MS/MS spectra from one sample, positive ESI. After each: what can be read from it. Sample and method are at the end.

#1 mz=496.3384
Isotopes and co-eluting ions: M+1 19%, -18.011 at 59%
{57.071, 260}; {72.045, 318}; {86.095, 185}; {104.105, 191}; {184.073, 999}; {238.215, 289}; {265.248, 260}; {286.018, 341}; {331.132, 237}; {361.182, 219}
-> Lipid: LPC 16:0 (C24H50NO7P, [M+H]+). It comes off at 14.2 min. CE 20.
Assigned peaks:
  m/z 238.215 C15H28NO+
  m/z 184.073 C5H15NO4P+
  m/z 72.045 C3H6NO+

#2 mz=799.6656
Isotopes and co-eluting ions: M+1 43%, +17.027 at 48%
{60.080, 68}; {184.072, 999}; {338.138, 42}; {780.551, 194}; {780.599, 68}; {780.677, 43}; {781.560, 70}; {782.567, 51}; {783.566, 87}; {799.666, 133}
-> SM 41:2;O2, C46H91N2O6P, [M+H]+; sphingomyelin by its class-specific fragments. It comes off at 14.2 min. CE 20.
Assigned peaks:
  m/z 799.666 precursor
  m/z 184.072 C5H15NO4P+
  m/z 60.080 C3H10N+

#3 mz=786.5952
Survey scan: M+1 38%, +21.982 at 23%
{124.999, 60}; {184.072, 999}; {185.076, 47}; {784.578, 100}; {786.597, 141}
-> Lipid: PC 36:2 (C44H84NO8P, [M+H]+). It comes off at 14.2 min. CE 20.
Assigned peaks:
  m/z 786.597 precursor
  m/z 184.072 C5H15NO4P+
  m/z 124.999 C2H6O4P+

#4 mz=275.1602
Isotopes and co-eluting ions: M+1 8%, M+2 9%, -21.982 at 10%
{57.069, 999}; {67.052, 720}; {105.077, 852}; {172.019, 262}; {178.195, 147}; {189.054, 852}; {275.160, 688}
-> No confident match or formula. It comes off at 14.2 min. CE 20.

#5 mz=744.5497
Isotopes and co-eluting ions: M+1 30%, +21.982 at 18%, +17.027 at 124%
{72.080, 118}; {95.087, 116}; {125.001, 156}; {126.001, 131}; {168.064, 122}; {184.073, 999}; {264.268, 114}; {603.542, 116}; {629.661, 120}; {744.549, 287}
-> Ion formula C41H79NO8P+; adduct and structure open. Likely class: Glycerophospholipids. It comes off at 14.2 min. CE 20.
Assigned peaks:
  m/z 744.549 precursor
  m/z 264.268 C18H34N+
  m/z 184.073 C5H15NO4P+
  m/z 168.064 C8H10NO3+
  m/z 72.080 C4H10N+

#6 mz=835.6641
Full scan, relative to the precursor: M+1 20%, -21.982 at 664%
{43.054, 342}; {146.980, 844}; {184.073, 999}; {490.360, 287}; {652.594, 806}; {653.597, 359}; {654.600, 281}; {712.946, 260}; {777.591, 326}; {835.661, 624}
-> Ion formula C47H93N2NaO6P+; adduct and structure open. Likely class: Sphingolipids. This ion alone may not settle the call. It comes off at 14.2 min. CE 20.
Assigned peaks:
  m/z 835.661 precursor
  m/z 490.360 C24H54NNaO5P+
  m/z 43.054 C3H7+

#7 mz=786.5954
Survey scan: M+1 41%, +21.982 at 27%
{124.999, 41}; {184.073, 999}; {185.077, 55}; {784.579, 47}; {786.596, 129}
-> phosphatidylcholine; PC 36:2; C44H84NO8P; [M+H]+. It comes off at 14.1 min. CE 20.
Assigned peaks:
  m/z 786.596 precursor
  m/z 184.073 C5H15NO4P+
  m/z 124.999 C2H6O4P+

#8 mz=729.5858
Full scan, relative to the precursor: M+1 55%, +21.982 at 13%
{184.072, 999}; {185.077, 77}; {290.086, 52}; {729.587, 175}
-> [M+H]+ of SM 36:2;O2, C41H81N2O6P (rule-based lipid annotation). Sum composition; the individual chains are not resolved. It comes off at 14.2 min. CE 20.
Assigned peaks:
  m/z 729.587 precursor
  m/z 184.072 C5H15NO4P+

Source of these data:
Species: Homo sapiens
Acquired on: Bruker TIMS tof MS
Extract: FASP residue (concentrate)
Material: urine
Run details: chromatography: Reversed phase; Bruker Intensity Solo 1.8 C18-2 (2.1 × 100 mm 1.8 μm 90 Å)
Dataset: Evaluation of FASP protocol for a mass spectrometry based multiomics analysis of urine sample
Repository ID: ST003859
